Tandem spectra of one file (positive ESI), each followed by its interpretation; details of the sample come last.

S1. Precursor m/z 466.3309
294.316 (100.0) C20H40N+, 312.326 (58.4) C20H42NO+, 466.330 (56.7) precursor, 448.320 (47.3) C23H47NO5P+ (H2O lost), 392.292 (7.3) C20H43NO4P+ (C3H6O2 lost), 155.011 (4.8) C3H8O5P+, 223.987 (4.3), 330.178 (4.1), 219.777 (3.6), 165.016 (3.4), 198.051 (3.3)
ID: C23H49NO6P+; most likely C23H48NO6P as [M+H]+. No structure assigned. Class: Glycerophospholipids. Estimated probability 0.98.

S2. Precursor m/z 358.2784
358.278 (100.0) precursor, 254.284 (24.3) C17H36N+, 341.253 (11.6) C20H37O2S+ (NH3 lost), 312.272 (7.5) C19H38NS+ (CH2O2 lost), 95.086 (6.8) C7H11+, 97.101 (5.0) C7H13+, 81.070 (4.4) C6H9+, 269.230 (4.1) C17H33S+ (C3H7NO2 lost), 145.032 (4.1) C6H9O2S+, 83.086 (3.9) C6H11+, 210.961 (2.9), 76.022 (2.9) C2H6NS+
ID: C20H40NO2S+; most likely C20H39NO2S as [M+H]+. No structure assigned. Estimated probability 0.74.
Ranked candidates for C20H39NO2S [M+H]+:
CCCCCCCCCCCCCCCCC1NC(C(=O)O)CS1 (in silico), p=0.19
not listed, p=0.81

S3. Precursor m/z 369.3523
369.352 (100.0) precursor, 161.133 (24.2) C12H17+, 147.117 (21.4) C11H15+, 135.117 (18.3) C10H15+, 95.086 (10.9) C7H11+, 175.148 (10.8) C13H19+, 109.101 (9.6) C8H13+, 149.133 (9.5) C11H17+, 243.211 (8.1) C18H27+, 81.070 (7.9) C6H9+, 233.227 (7.0) C17H29+, 259.242 (6.7) C19H31+, 189.164 (6.7) C14H21+, 215.180 (6.2) C16H23+, 203.180 (6.1) C15H23+, 123.117 (6.0) C9H15+, 97.101 (5.4) C7H13+, 83.086 (5.3) C6H11+, 121.101 (5.3) C9H13+, 287.273 (5.2) C21H35+ (C6H10 lost), 229.195 (4.4) C17H25+, 257.226 (4.3) C19H29+, 111.117 (4.3) C8H15+, 273.257 (4.2) C20H33+ (C7H12 lost), 133.101 (4.0) C10H13+, 163.148 (4.0) C12H19+, 201.164 (3.9) C15H21+, 71.086 (3.9) C5H11+, 219.211 (3.5) C16H27+, 165.164 (3.4) C12H21+, 217.196 (3.4) C16H25+, 247.242 (3.4) C18H31+, 137.133 (3.3) C10H17+, 179.179 (3.2) C13H23+, 205.196 (3.1) C15H25+, 193.196 (3.1) C14H25+
ID: The ion is C27H45+. Class: Steroids and steroid derivatives. Estimated probability 1.00.

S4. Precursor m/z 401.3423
401.342 (100.0) precursor, 383.331 (8.2) C27H43O+ (H2O lost), 284.090 (1.8), 348.011 (1.5), 95.086 (1.5) C7H11+, 54.974 (1.2), 57.070 (1.2) C4H9+
ID: The ion is C27H45O2+. Class: Steroids and steroid derivatives. Estimated probability 0.98.
Ranked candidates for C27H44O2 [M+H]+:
CC(C)CCCC(C)C1CCC2C3=C(CCC21C)C1(C)CCC(O)CC1CC3=O, p=0.16
cholesta-5,7-dien-3beta,4beta-diol, CC(C)CCCC(C)C1CCC2C3=CC=C4C(O)C(O)CCC4(C)C3CCC21C, p=0.12
CC(C)CCCC(C)C1CCC2C3=C(C(=O)CC21C)C1(C)CCC(O)CC1CC3, p=0.10
CC(C)CCCC(C)C1CCC2C3CC(=O)C4C(=O)CCCC4(C)C3CCC12C, p=0.08
not listed, p=0.54

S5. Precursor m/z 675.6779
338.342 (100.0) C22H44NO+, 321.318 (27.2), 83.086 (10.4) C6H11+, 491.527 (8.5), 111.117 (8.3) C8H15+, 317.317 (7.6) C18H41N2O2+, 233.820 (7.6), 275.018 (7.5)
ID: The ion is C44H87N2O2+. Estimated probability 0.98.

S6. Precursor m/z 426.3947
184.134 (100.0) C10H18NO2+, 166.123 (66.9) C10H16NO+, 408.383 (61.0) C26H50NO2+ (H2O lost), 242.285 (17.2) C16H36N+, 138.128 (9.2) C9H16N+, 85.101 (8.7) C6H13+, 240.269 (7.4) C16H34N+, 71.086 (5.4) C5H11+, 57.070 (4.8) C4H9+
ID: C26H52NO3+; most likely C26H51NO3 as [M+H]+. No structure assigned. Class: Fatty Acyls. Estimated probability 0.92.
Ranked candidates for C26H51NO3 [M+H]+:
CCCCCCCCCCCCCCCCNC(=O)CCCCCCCCC(=O)O (in silico), p=0.20
not listed, p=0.80

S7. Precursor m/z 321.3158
321.315 (100.0) precursor, 303.306 (25.1) C22H39+ (H2O lost), 97.101 (23.2) C7H13+, 83.086 (21.1) C6H11+, 95.086 (11.5) C7H11+, 111.117 (9.2) C8H15+, 69.070 (7.3) C5H9+, 109.102 (6.5) C8H13+, 273.772 (5.8), 135.117 (5.6) C10H15+, 71.086 (5.3) C5H11+, 235.131 (5.1), 158.962 (4.8)
ID: The ion is C22H41O+. Estimated probability 0.99.

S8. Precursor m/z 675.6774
338.342 (100.0) C22H44NO+, 321.315 (26.8) C22H41O+, 303.304 (14.5), 83.086 (8.6) C6H11+, 149.133 (8.5) C11H17+, 97.101 (7.9) C7H13+, 125.133 (6.6) C9H17+, 95.086 (4.4) C7H11+, 135.117 (4.0) C10H15+, 121.101 (4.0) C9H13+, 57.070 (3.9), 69.070 (3.4), 71.086 (3.2), 114.091 (3.1), 142.123 (3.1)
ID: The ion is C44H87N2O2+. Estimated probability 0.98.

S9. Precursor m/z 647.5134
184.074 (100.0) C5H15NO4P+
ID: sphingomyelin; SM 30:1;O2; C35H71N2O6P; [M+H]+.

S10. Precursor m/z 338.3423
338.342 (100.0) precursor, 321.315 (38.2) C22H41O+ (NH3 lost), 303.305 (31.9) C22H39+ (H2O + NH3 lost), 97.101 (26.8) C7H13+, 83.086 (23.9) C6H11+, 111.117 (16.5) C8H15+, 95.086 (15.9) C7H11+, 69.070 (14.5) C5H9+, 135.117 (14.3) C10H15+, 81.070 (13.4) C6H9+, 109.101 (13.2) C8H13+, 149.133 (13.0) C11H17+, 57.070 (12.0) C4H9+, 114.091 (11.5) C6H12NO+, 71.086 (11.4) C5H11+, 121.101 (10.6) C9H13+, 123.117 (9.5) C9H15+, 128.107 (8.8) C7H14NO+, 85.101 (8.4) C6H13+, 163.148 (8.2) C12H19+, 100.076 (7.8) C5H10NO+, 125.133 (7.8) C9H17+, 111.081 (6.8) C7H11O+, 142.123 (6.5) C8H16NO+, 137.133 (5.9) C10H17+, 97.065 (5.4) C6H9O+, 125.096 (5.3) C8H13O+, 139.112 (5.3) C9H15O+, 177.164 (5.2) C13H21+, 156.138 (4.7) C9H18NO+, 107.086 (4.6) C8H11+, 170.154 (4.5) C10H20NO+, 67.054 (4.1) C5H7+, 205.196 (4.1), 153.128 (4.0), 212.201 (3.9) C13H26NO+
ID: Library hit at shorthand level: FA 22:1 amide | C22H43NO | [M+H]+. Double-bond position and branching are not determined. Class: fatty acid amide.

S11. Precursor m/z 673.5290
184.074 (100.0) C5H15NO4P+
ID: Fragments are those of a sphingomyelin. Mass fits SM 32:2;O2, C37H73N2O6P, as [M+H]+.

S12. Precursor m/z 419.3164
149.024 (100.0) C8H5O3+, 71.086 (90.3) C5H11+, 85.101 (54.3) C6H13+, 57.070 (33.6) C4H9+, 127.148 (5.3) C9H19+, 167.034 (3.4)
ID: Formula only (level 4): C26H42O4, [M+H]+.

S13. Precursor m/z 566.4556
104.107 (100.0) C5H14NO+, 566.456 (35.7) precursor
ID: The ion is C30H65NO6P+. Class: Glycerophospholipids. Estimated probability 0.99.

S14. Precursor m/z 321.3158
321.315 (100.0) precursor, 97.101 (23.4) C7H13+, 303.305 (19.4) C22H39+ (H2O lost), 83.086 (16.8) C6H11+, 95.086 (8.6) C7H11+, 109.102 (7.8) C8H13+, 111.117 (7.6) C8H15+, 69.070 (6.9) C5H9+, 243.846 (4.8), 286.999 (4.8), 123.117 (4.7) C9H15+, 72.954 (3.7), 121.100 (3.7), 111.991 (3.5)
ID: The ion is C22H41O+. Estimated probability 0.99.

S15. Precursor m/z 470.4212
270.243 (100.0) C16H32NO2+, 270.213 (4.5), 288.253 (4.4) C16H34NO3+
ID: C28H56NO4+; most likely C28H55NO4 as [M+H]+. No structure assigned. Class: Fatty Acyls. Estimated probability 0.99.
Ranked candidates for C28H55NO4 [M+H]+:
2-[dodecanoyl(2-hydroxyethyl)amino]ethyl dodecanoate, CCCCCCCCCCCC(=O)OCCN(CCO)C(=O)CCCCCCCCCCC, p=0.43
2-(2-dodecanoyloxyethylamino)ethyl dodecanoate, CCCCCCCCCCCC(=O)OCCNCCOC(=O)CCCCCCCCCCC, p=0.08
not listed, p=0.49

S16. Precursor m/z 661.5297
184.074 (100.0) C5H15NO4P+, 59.050 (7.2) C3H7O+
ID: SM 31:1;O2, C36H73N2O6P, [M+H]+; sphingomyelin by its class-specific fragments.

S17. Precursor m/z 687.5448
184.074 (100.0) C5H15NO4P+
ID: Level 3: SM 33:2;O2 | C38H75N2O6P | [M+H]+.

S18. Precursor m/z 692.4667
385.274 (100.0) C25H37O3+, 308.199 (32.1) C14H31NO4P+, 184.074 (22.1) C5H15NO4P+, 59.050 (7.6) C3H7O+, 121.101 (6.7) C9H13+, 67.055 (6.5) C5H7+, 398.831 (6.0), 81.070 (5.7) C6H9+, 458.184 (5.4), 185.076 (5.3), 471.706 (5.2), 91.054 (5.1) C7H7+, 107.086 (5.1) C8H11+, 79.055 (5.0) C6H7+, 418.994 (4.8), 95.086 (4.5) C7H11+
ID: The ion is C39H67NO7P+. Class: Glycerophospholipids. Estimated probability 0.97.

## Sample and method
Species: Homo sapiens
Instrument: Thermo Q Exactive Orbitrap
Study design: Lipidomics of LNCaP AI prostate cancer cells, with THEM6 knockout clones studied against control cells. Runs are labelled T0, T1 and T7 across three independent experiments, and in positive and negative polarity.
Strain: LNCaP AI
Extract: butanol-methanol (1:1)
Method: positive polarity, reversed-phase C18
Material: LNCaP AI cells
Sample: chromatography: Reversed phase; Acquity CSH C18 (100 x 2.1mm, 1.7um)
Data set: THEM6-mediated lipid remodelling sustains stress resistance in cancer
